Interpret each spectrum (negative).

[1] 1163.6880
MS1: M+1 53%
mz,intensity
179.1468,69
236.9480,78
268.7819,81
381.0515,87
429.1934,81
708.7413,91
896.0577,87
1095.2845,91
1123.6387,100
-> No confident match or formula. Retention time: 536 s. Collision energy 30.

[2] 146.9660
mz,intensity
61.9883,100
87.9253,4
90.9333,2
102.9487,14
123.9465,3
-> Not annotated. Retention time: 540 s. Collision energy 30.

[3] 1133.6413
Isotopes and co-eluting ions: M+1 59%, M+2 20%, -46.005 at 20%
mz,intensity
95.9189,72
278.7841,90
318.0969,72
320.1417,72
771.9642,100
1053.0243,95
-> Not annotated. Retention time: 535 s. Collision energy 30.

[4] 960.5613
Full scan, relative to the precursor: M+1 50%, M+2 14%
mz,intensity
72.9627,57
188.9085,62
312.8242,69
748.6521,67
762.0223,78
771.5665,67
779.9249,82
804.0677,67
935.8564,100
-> Unknown. Retention time: 504 s. Collision energy 30.

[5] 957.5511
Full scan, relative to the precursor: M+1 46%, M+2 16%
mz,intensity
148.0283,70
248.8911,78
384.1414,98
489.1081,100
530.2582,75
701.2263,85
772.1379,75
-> No confident match or formula. Retention time: 505 s. Collision energy 30.

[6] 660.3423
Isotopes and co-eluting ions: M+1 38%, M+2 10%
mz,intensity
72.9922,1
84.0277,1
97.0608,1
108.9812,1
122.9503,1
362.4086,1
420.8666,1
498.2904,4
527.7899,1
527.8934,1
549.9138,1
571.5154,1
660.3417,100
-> No annotation. Retention time: 547 s. Collision energy 30.

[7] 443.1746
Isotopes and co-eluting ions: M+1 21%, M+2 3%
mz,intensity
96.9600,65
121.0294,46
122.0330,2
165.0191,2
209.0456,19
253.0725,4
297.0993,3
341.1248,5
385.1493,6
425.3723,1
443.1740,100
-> No annotation. Retention time: 533 s. Collision energy 30.

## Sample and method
MS platform: Thermo Scientific Q Exactive Plus
